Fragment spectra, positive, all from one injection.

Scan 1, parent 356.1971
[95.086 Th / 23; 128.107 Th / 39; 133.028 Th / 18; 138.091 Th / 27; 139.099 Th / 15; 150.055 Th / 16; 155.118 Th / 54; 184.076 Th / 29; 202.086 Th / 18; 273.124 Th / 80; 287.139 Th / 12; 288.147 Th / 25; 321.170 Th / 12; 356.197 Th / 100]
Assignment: Level 4: C20H26N3O3+. Observed at 7.7 min.
Peak assignments: m/z 95.086 C7H11+ | m/z 128.107 C7H14NO+ | m/z 133.028 C8H5O2+ | m/z 138.091 C8H12NO+ | m/z 150.055 C8H8NO2+ | m/z 155.118 C8H15N2O+ | m/z 184.076 C12H10NO+ | m/z 202.086 C12H12NO2+ | m/z 273.124 C15H17N2O3+ (C5H9N lost) | m/z 287.139 C16H19N2O3+ (C4H7N lost) | m/z 288.147 C16H20N2O3+• | m/z 356.197 C20H26N3O3+ (precursor)

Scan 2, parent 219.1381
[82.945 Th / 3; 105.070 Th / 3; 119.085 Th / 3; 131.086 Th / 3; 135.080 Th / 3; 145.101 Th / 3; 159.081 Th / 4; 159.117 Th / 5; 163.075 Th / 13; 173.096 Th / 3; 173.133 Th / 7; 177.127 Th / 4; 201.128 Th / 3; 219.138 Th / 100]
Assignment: Composition C14H19O2+; not identified further. Observed at 8.9 min.
Peak assignments: m/z 105.070 C8H9+ | m/z 119.085 C9H11+ | m/z 131.086 C10H11+ (C4H8O2 lost) | m/z 135.080 C9H11O+ (C5H8O lost) | m/z 145.101 C11H13+ (C3H6O2 lost) | m/z 159.081 C11H11O+ (C3H8O lost) | m/z 159.117 C12H15+ (C2H4O2 lost) | m/z 163.075 C10H11O2+ (C4H8 lost) | m/z 173.096 C12H13O+ (C2H6O lost) | m/z 173.133 C13H17+ (CH2O2 lost) | m/z 177.127 C12H17O+ (C2H2O lost) | m/z 201.128 C14H17O+ (H2O lost) | m/z 219.138 C14H19O2+ (precursor)

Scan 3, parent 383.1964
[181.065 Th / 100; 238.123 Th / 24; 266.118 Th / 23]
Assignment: Ion C22H27N2O4+, likely [M+H]+ of C22H26N2O4; structure open. Observed at 8.5 min.
Peak assignments: m/z 181.065 C13H9O+ | m/z 238.123 C16H16NO+ | m/z 266.118 C17H16NO2+

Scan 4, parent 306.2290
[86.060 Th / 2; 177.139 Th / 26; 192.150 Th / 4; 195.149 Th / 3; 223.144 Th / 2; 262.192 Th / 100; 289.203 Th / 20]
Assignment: Ion formula probably C16H28N5O+. Observed at 7.1 min.
Peak assignments: m/z 177.139 C11H17N2+ | m/z 262.192 C15H24N3O+ (CH4N2 lost) | m/z 289.203 C16H25N4O+ (NH3 lost)

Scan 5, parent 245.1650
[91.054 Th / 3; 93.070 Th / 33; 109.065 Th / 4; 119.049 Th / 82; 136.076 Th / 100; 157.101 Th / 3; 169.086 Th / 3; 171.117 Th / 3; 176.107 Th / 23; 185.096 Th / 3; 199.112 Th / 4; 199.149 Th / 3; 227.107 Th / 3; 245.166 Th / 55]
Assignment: Composition C15H21N2O+; not identified further. Observed at 8.0 min.
Peak assignments: m/z 93.070 C7H9+ | m/z 119.049 C8H7O+ | m/z 136.076 C8H10NO+ | m/z 176.107 C11H14NO+ (C4H7N lost) | m/z 245.166 C15H21N2O+ (precursor)

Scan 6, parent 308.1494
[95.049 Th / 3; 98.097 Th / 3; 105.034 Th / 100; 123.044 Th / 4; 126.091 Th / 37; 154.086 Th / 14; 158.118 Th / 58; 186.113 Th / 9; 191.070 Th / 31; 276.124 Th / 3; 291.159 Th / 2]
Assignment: Composition C16H22NO5+; not identified further. Class: Carboxylic acids and derivatives. Observed at 8.5 min.
Peak assignments: m/z 105.034 C7H5O+ | m/z 126.091 C7H12NO+ | m/z 154.086 C8H12NO2+ | m/z 158.118 C8H16NO2+ | m/z 186.113 C9H16NO3+ | m/z 191.070 C11H11O3+

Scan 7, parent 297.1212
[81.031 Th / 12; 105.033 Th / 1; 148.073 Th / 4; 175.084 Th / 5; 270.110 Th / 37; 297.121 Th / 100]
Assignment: Ion C15H18N2NaO3+, likely [M+Na]+ of C15H18N2O3; structure open. Class: Benzene and substituted derivatives. Observed at 8.2 min.
Peak assignments: m/z 81.031 C3H6NaO+ | m/z 148.073 C7H11NNaO+ | m/z 175.084 C8H12N2NaO+ | m/z 270.110 C14H17NNaO3+ (HCN lost) | m/z 297.121 C15H18N2NaO3+ (precursor)

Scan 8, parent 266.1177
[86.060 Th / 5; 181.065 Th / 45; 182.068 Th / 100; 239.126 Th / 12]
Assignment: No confident match or formula. Observed at 8.4 min.

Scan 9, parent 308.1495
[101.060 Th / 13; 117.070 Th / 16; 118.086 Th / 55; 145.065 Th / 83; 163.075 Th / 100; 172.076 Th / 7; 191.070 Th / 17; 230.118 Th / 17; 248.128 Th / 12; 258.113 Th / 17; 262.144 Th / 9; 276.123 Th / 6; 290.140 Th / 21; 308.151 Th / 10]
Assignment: Ion C16H22NO5+, likely [M+H]+ of C16H21NO5; structure open. Class: Carboxylic acids and derivatives. Observed at 6.5 min.
Peak assignments: m/z 101.060 C5H9O2+ | m/z 117.070 C9H9+ | m/z 118.086 C5H12NO2+ | m/z 145.065 C10H9O+ | m/z 163.075 C10H11O2+ | m/z 172.076 C11H10NO+ | m/z 191.070 C11H11O3+ | m/z 230.118 C14H16NO2+ (C2H6O3 lost) | m/z 248.128 C14H18NO3+ (C2H4O2 lost) | m/z 258.113 C15H16NO3+ (CH6O2 lost) | m/z 262.144 C15H20NO3+ (CH2O2 lost) | m/z 276.123 C15H18NO4+ (CH4O lost) | m/z 290.140 C16H20NO4+ (H2O lost) | m/z 308.151 C16H22NO5+ (precursor)

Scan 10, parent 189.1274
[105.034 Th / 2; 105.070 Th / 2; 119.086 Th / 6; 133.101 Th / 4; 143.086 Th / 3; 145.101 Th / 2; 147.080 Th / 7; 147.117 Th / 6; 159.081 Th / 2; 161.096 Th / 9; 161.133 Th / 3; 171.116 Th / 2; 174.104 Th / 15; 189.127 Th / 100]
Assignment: Composition C13H17O+; not identified further. Observed at 9.0 min.
Peak assignments: m/z 105.034 C7H5O+ (C6H12 lost) | m/z 105.070 C8H9+ (C5H8O lost) | m/z 119.086 C9H11+ (C4H6O lost) | m/z 133.101 C10H13+ (C3H4O lost) | m/z 143.086 C11H11+ (C2H6O lost) | m/z 145.101 C11H13+ (C2H4O lost) | m/z 147.080 C10H11O+ (C3H6 lost) | m/z 147.117 C11H15+ (C2H2O lost) | m/z 159.081 C11H11O+ (C2H6 lost) | m/z 161.096 C11H13O+ (C2H4 lost) | m/z 161.133 C12H17+ (CO lost) | m/z 171.116 C13H15+ (H2O lost) | m/z 174.104 C12H14O+• | m/z 189.127 C13H17O+ (precursor)

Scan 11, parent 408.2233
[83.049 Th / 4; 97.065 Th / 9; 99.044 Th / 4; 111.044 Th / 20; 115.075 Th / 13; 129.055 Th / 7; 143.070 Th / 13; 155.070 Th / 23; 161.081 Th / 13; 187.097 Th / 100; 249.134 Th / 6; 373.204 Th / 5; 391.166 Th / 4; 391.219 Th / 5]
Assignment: Ion C18H34NO9+, likely [M+NH4]+ of C18H30O9; structure open. Class: Carboxylic acids and derivatives. Observed at 8.5 min.
Peak assignments: m/z 97.065 C6H9O+ | m/z 99.044 C5H7O2+ | m/z 111.044 C6H7O2+ | m/z 115.075 C6H11O2+ | m/z 129.055 C6H9O3+ | m/z 143.070 C7H11O3+ | m/z 155.070 C8H11O3+ | m/z 161.081 C7H13O4+ | m/z 187.097 C9H15O4+ | m/z 249.134 C11H21O6+
Candidates for C18H30O9 [M+NH4]+, with the chance of each: 0.16 COC(=O)CCCCC(=O)OCCOCCOC(=O)CCCCC(=O)OC (in silico) | 0.05 CCCC(C(=O)OC)C(=O)OCCOCCOC(=O)C(CCC)C(=O)OC | 0.05 COC(=O)C(C(=O)OCCOCCOC(=O)C(C(=O)OC)C(C)C)C(C)C | 0.74 something else

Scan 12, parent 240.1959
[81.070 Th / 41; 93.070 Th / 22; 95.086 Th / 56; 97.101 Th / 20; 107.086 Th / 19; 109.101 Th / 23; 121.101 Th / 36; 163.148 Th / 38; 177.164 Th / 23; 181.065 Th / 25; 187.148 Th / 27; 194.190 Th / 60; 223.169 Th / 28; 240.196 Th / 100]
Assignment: Composition C14H26NO2+; not identified further. Observed at 8.1 min.
Peak assignments: m/z 81.070 C6H9+ | m/z 93.070 C7H9+ | m/z 95.086 C7H11+ | m/z 97.101 C7H13+ | m/z 107.086 C8H11+ | m/z 109.101 C8H13+ | m/z 121.101 C9H13+ | m/z 163.148 C12H19+ (C2H7NO2 lost) | m/z 177.164 C13H21+ (CH5NO2 lost) | m/z 187.148 C14H19+ (2 H2O + NH3 lost) | m/z 194.190 C13H24N+ (CH2O2 lost) | m/z 223.169 C14H23O2+ (NH3 lost) | m/z 240.196 C14H26NO2+ (precursor)
Candidates, with the chance of each: 0.11 14-amino-14-oxotetradecanoic acid, NC(=O)CCCCCCCCCCCCC(=O)O as [M+H-H2O]+ (in silico) | 0.09 azacyclopentadecane-2,15-dione, O=C1CCCCCCCCCCCCC(=O)N1 as [M+H]+ | 0.05 13-cyanotridecanoic acid, N#CCCCCCCCCCCCCC(=O)O as [M+H]+ | 0.75 something else

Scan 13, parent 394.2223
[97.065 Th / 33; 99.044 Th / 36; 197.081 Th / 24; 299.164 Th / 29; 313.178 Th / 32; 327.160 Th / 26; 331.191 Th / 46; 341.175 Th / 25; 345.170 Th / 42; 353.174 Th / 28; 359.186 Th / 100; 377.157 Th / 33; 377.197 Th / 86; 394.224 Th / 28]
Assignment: Ion C21H32NO6+, likely [M+NH4]+ of C21H28O6; structure open. Observed at 8.7 min.
Peak assignments: m/z 97.065 C6H9O+ | m/z 99.044 C5H7O2+ | m/z 197.081 C10H13O4+ | m/z 299.164 C19H23O3+ (C2H9NO3 lost) | m/z 327.160 C20H23O4+ (CH9NO2 lost) | m/z 331.191 C20H27O4+ (CH5NO2 lost) | m/z 341.175 C21H25O4+ (2 H2O + NH3 lost) | m/z 345.170 C20H25O5+ (CH7NO lost) | m/z 359.186 C21H27O5+ (H2O + NH3 lost) | m/z 377.197 C21H29O6+ (NH3 lost) | m/z 394.224 C21H32NO6+ (precursor)

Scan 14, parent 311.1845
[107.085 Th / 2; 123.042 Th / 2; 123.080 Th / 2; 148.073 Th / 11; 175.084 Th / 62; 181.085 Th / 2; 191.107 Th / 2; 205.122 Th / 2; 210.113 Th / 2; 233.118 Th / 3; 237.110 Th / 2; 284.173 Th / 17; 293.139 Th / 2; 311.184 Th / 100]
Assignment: Not annotated. Observed at 7.2 min.

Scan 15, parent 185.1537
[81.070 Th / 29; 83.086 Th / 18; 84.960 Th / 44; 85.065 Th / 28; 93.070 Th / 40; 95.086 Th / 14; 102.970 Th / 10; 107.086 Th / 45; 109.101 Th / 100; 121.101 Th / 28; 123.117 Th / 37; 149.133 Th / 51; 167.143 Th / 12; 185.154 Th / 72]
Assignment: Ion C11H21O2+, likely [M+H]+ of C11H20O2; structure open. Observed at 7.6 min.
Peak assignments: m/z 81.070 C6H9+ | m/z 83.086 C6H11+ | m/z 85.065 C5H9O+ | m/z 93.070 C7H9+ (C4H12O2 lost) | m/z 95.086 C7H11+ (C4H10O2 lost) | m/z 107.086 C8H11+ (C3H10O2 lost) | m/z 109.101 C8H13+ (C3H8O2 lost) | m/z 121.101 C9H13+ (C2H8O2 lost) | m/z 123.117 C9H15+ (C2H6O2 lost) | m/z 149.133 C11H17+ (2 H2O lost) | m/z 167.143 C11H19O+ (H2O lost) | m/z 185.154 C11H21O2+ (precursor)

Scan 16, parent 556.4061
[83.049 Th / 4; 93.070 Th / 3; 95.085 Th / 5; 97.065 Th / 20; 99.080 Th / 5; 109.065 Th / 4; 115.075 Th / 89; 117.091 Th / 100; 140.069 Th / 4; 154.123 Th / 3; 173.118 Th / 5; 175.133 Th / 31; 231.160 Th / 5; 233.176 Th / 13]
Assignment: Ion C27H58NO10+, likely [M+NH4]+ of C27H54O10; structure open. Observed at 8.8 min.
Peak assignments: m/z 83.049 C5H7O+ | m/z 95.085 C7H11+ | m/z 97.065 C6H9O+ | m/z 99.080 C6H11O+ | m/z 115.075 C6H11O2+ | m/z 117.091 C6H13O2+ | m/z 173.118 C9H17O3+ | m/z 175.133 C9H19O3+ | m/z 231.160 C12H23O4+ | m/z 233.176 C12H25O4+

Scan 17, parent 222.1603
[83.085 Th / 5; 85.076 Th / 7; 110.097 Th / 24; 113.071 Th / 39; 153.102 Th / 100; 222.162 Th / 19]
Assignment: Ion formula probably C12H20N3O+. Observed at 6.8 min.
Peak assignments: m/z 83.085 C6H11+ | m/z 85.076 C4H9N2+ | m/z 110.097 C7H12N+ | m/z 113.071 C5H9N2O+ | m/z 153.102 C8H13N2O+ (C4H7N lost) | m/z 222.162 C12H20N3O+ (precursor)

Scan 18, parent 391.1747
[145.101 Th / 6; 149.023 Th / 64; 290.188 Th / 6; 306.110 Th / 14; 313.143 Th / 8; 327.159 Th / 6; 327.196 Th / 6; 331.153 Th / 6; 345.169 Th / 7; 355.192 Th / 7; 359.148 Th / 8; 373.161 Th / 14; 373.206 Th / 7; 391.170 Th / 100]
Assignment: Unassigned. Observed at 7.4 min.

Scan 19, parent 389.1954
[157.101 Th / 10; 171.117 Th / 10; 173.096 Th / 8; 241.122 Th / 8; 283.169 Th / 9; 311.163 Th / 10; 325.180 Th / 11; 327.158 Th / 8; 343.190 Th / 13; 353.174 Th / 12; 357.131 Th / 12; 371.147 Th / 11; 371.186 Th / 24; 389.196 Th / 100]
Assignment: Ion formula probably C22H29O6+. Observed at 7.7 min.
Peak assignments: m/z 157.101 C12H13+ | m/z 171.117 C13H15+ | m/z 173.096 C12H13O+ | m/z 241.122 C16H17O2+ | m/z 283.169 C19H23O2+ | m/z 325.180 C21H25O3+ (CH2O2 + H2O lost) | m/z 343.190 C21H27O4+ (CH2O2 lost) | m/z 353.174 C22H25O4+ (2 H2O lost) | m/z 371.186 C22H27O5+ (H2O lost) | m/z 389.196 C22H29O6+ (precursor)

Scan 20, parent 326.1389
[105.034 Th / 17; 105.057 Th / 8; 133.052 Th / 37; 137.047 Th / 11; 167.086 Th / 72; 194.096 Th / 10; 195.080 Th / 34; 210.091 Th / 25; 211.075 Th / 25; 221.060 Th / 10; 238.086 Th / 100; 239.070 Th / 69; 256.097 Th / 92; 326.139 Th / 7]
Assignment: Composition C19H20NO4+; not identified further. Observed at 7.6 min.
Peak assignments: m/z 105.034 C7H5O+ | m/z 133.052 C8H7NO+• | m/z 137.047 C7H7NO2+• | m/z 167.086 C13H11+ | m/z 194.096 C14H12N+ | m/z 195.080 C14H11O+ | m/z 210.091 C14H12NO+ | m/z 211.075 C14H11O2+ | m/z 221.060 C15H9O2+ | m/z 238.086 C15H12NO2+ (C4H8O2 lost) | m/z 239.070 C15H11O3+ (C4H9NO lost) | m/z 256.097 C15H14NO3+ (C4H6O lost) | m/z 326.139 C19H20NO4+ (precursor)

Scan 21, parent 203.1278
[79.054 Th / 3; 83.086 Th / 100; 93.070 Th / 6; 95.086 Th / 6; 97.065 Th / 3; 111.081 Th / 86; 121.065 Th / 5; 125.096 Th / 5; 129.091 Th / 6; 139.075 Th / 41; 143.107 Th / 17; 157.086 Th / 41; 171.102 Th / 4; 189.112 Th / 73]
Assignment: Ion C10H19O4+, likely [M+H]+ of C10H18O4; structure open. Class: Fatty Acyls. Observed at 8.2 min.
Peak assignments: m/z 83.086 C6H11+ | m/z 93.070 C7H9+ | m/z 95.086 C7H11+ | m/z 111.081 C7H11O+ (C3H8O3 lost) | m/z 121.065 C8H9O+ (C2H10O3 lost) | m/z 125.096 C8H13O+ (C2H6O3 lost) | m/z 129.091 C7H13O2+ (C3H6O2 lost) | m/z 139.075 C8H11O2+ (C2H8O2 lost) | m/z 143.107 C8H15O2+ (C2H4O2 lost) | m/z 157.086 C8H13O3+ (C2H6O lost) | m/z 189.112 C9H17O4+ (CH2 lost)
Candidates for C10H18O4 [M+H]+, with the chance of each: 0.18 8-ethoxy-8-oxooctanoic acid, CCOC(=O)CCCCCCC(=O)O | 0.13 Dimethyl suberate, COC(=O)CCCCCCC(=O)OC | 0.09 Sebacic acid, O=C(O)CCCCCCCCC(=O)O | 0.08 COC(=O)CCCCCCCC(=O)O | 0.52 something else

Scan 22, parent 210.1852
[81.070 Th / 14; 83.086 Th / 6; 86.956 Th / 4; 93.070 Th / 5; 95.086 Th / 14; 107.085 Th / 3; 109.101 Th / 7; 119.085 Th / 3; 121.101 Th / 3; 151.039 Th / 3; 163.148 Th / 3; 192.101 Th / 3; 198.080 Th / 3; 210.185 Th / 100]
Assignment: Composition C13H24NO+; not identified further. Observed at 9.1 min.
Peak assignments: m/z 81.070 C6H9+ | m/z 83.086 C6H11+ | m/z 93.070 C7H9+ | m/z 95.086 C7H11+ | m/z 107.085 C8H11+ | m/z 109.101 C8H13+ | m/z 121.101 C9H13+ (C4H11NO lost) | m/z 163.148 C12H19+ (CH5NO lost) | m/z 210.185 C13H24NO+ (precursor)

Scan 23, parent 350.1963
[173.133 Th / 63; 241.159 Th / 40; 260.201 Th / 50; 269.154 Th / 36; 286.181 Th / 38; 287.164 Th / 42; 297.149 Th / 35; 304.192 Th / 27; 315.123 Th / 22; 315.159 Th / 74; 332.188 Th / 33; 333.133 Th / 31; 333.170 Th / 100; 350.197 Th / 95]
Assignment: Composition C19H28NO5+; not identified further. Observed at 7.1 min.
Peak assignments: m/z 173.133 C13H17+ | m/z 241.159 C17H21O+ | m/z 260.201 C17H26NO+ (C2H2O4 lost) | m/z 269.154 C18H21O2+ (CH7NO3 lost) | m/z 287.164 C18H23O3+ (CH5NO2 lost) | m/z 297.149 C19H21O3+ (2 H2O + NH3 lost) | m/z 315.159 C19H23O4+ (H2O + NH3 lost) | m/z 333.170 C19H25O5+ (NH3 lost) | m/z 350.197 C19H28NO5+ (precursor)

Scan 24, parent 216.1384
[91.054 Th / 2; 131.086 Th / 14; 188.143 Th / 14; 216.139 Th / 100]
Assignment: Composition C14H18NO+; not identified further. Observed at 8.0 min.
Peak assignments: m/z 91.054 C7H7+ | m/z 131.086 C10H11+ (C4H7NO lost) | m/z 188.143 C13H18N+ (CO lost) | m/z 216.139 C14H18NO+ (precursor)

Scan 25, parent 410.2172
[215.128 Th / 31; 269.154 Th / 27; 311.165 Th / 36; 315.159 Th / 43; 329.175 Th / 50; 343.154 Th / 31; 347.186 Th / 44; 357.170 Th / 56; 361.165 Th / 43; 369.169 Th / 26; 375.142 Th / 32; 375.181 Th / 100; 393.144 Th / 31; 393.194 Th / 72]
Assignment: Ion C21H32NO7+, likely [M+NH4]+ of C21H28O7; structure open. Observed at 7.3 min.
Peak assignments: m/z 215.128 C11H19O4+ | m/z 269.154 C18H21O2+ | m/z 311.165 C20H23O3+ (CH9NO4 lost) | m/z 315.159 C19H23O4+ (C2H9NO3 lost) | m/z 329.175 C20H25O4+ (CH7NO3 lost) | m/z 343.154 C20H23O5+ (CH9NO2 lost) | m/z 347.186 C20H27O5+ (CH5NO2 lost) | m/z 357.170 C21H25O5+ (2 H2O + NH3 lost) | m/z 361.165 C20H25O6+ (CH7NO lost) | m/z 375.181 C21H27O6+ (H2O + NH3 lost)

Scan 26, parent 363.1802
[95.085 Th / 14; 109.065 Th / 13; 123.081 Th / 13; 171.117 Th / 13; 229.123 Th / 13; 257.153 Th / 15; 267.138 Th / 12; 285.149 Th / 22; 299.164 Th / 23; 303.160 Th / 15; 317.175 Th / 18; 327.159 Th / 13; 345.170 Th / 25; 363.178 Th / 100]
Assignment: No confident match or formula. Observed at 8.4 min.

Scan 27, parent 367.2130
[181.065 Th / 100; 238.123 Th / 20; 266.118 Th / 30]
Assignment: Level 4: C21H26N4O2 | [M+H]+. Observed at 8.3 min.
Peak assignments: m/z 181.065 C13H9O+ | m/z 238.123 C16H16NO+ | m/z 266.118 C17H16NO2+

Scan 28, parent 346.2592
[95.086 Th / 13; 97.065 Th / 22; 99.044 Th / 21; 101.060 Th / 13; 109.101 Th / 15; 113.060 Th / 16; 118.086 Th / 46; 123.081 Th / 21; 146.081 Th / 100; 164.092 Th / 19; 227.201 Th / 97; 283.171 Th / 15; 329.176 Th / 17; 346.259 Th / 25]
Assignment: Ion C18H36NO5+, likely [M+H]+ of C18H35NO5; structure open. Observed at 9.2 min.
Peak assignments: m/z 95.086 C7H11+ | m/z 97.065 C6H9O+ | m/z 99.044 C5H7O2+ | m/z 101.060 C5H9O2+ | m/z 109.101 C8H13+ | m/z 113.060 C6H9O2+ | m/z 118.086 C5H12NO2+ | m/z 123.081 C8H11O+ | m/z 146.081 C6H12NO3+ | m/z 164.092 C6H14NO4+ | m/z 227.201 C14H27O2+ | m/z 346.259 C18H36NO5+ (precursor)

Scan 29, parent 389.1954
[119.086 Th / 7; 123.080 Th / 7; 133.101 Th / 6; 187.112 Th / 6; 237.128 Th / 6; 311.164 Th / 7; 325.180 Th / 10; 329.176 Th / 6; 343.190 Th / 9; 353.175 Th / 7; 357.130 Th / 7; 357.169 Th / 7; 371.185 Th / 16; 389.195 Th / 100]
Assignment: Ion formula probably C22H29O6+. Observed at 8.4 min.
Peak assignments: m/z 119.086 C9H11+ | m/z 123.080 C8H11O+ | m/z 133.101 C10H13+ | m/z 187.112 C13H15O+ | m/z 237.128 C17H17O+ | m/z 311.164 C20H23O3+ (C2H6O3 lost) | m/z 325.180 C21H25O3+ (CH2O2 + H2O lost) | m/z 329.176 C20H25O4+ (C2H4O2 lost) | m/z 343.190 C21H27O4+ (CH2O2 lost) | m/z 353.175 C22H25O4+ (2 H2O lost) | m/z 357.169 C21H25O5+ (CH4O lost) | m/z 371.185 C22H27O5+ (H2O lost) | m/z 389.195 C22H29O6+ (precursor)

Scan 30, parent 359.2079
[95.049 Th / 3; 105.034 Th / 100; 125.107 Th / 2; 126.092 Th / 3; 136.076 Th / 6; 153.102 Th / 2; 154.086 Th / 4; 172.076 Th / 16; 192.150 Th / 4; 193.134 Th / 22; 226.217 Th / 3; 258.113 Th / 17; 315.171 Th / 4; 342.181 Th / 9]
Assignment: Ion formula probably C19H27N4O3+. Observed at 9.1 min.
Peak assignments: m/z 105.034 C7H5O+ | m/z 136.076 C8H10NO+ | m/z 172.076 C11H10NO+ | m/z 192.150 C11H18N3+ | m/z 193.134 C11H17N2O+ | m/z 258.113 C15H16NO3+ | m/z 315.171 C18H23N2O3+ (CH4N2 lost) | m/z 342.181 C19H24N3O3+ (NH3 lost)

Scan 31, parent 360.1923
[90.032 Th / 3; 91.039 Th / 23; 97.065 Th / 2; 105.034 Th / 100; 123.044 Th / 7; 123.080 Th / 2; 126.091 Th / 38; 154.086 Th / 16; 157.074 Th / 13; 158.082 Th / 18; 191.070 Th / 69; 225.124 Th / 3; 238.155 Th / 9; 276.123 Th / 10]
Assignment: Composition C19H26N3O4+; not identified further. Another ion of the same compound would help confirm this. Observed at 8.7 min.
Peak assignments: m/z 91.039 C3H7O3+ | m/z 105.034 C7H5O+ | m/z 123.044 C7H7O2+ | m/z 126.091 C7H12NO+ | m/z 154.086 C8H12NO2+ | m/z 158.082 C7H12NO3+ | m/z 191.070 C11H11O3+ | m/z 238.155 C12H20N3O2+ | m/z 276.123 C15H18NO4+ (C4H8N2 lost)

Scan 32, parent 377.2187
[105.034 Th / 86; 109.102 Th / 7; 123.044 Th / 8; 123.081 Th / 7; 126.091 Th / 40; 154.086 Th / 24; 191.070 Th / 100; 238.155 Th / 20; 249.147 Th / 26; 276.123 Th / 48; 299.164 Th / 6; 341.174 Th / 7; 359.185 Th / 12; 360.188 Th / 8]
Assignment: Composition C19H29N4O4+; not identified further. Observed at 8.8 min.
Peak assignments: m/z 105.034 C7H5O+ | m/z 109.102 C8H13+ | m/z 123.044 C7H7O2+ | m/z 123.081 C8H11O+ | m/z 126.091 C7H12NO+ | m/z 154.086 C8H12NO2+ | m/z 191.070 C11H11O3+ | m/z 238.155 C12H20N3O2+ | m/z 249.147 C13H19N3O2+• | m/z 276.123 C15H18NO4+ | m/z 359.185 C19H25N3O4+•

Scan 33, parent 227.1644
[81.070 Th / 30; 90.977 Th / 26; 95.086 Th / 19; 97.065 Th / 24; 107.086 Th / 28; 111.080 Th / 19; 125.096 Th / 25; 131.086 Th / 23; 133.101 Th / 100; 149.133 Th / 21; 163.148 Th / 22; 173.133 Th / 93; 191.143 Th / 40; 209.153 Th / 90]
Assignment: Composition C13H23O3+; not identified further. Observed at 8.2 min.
Peak assignments: m/z 81.070 C6H9+ | m/z 95.086 C7H11+ | m/z 97.065 C6H9O+ | m/z 107.086 C8H11+ | m/z 111.080 C7H11O+ | m/z 125.096 C8H13O+ | m/z 131.086 C10H11+ (C3H12O3 lost) | m/z 133.101 C10H13+ (C3H10O3 lost) | m/z 149.133 C11H17+ (C2H6O3 lost) | m/z 163.148 C12H19+ (CH2O2 + H2O lost) | m/z 173.133 C13H17+ (3 H2O lost) | m/z 191.143 C13H19O+ (2 H2O lost) | m/z 209.153 C13H21O2+ (H2O lost)

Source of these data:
Source given for the study: environmental samples
Mass spectrometer: Q Exactive
Extract: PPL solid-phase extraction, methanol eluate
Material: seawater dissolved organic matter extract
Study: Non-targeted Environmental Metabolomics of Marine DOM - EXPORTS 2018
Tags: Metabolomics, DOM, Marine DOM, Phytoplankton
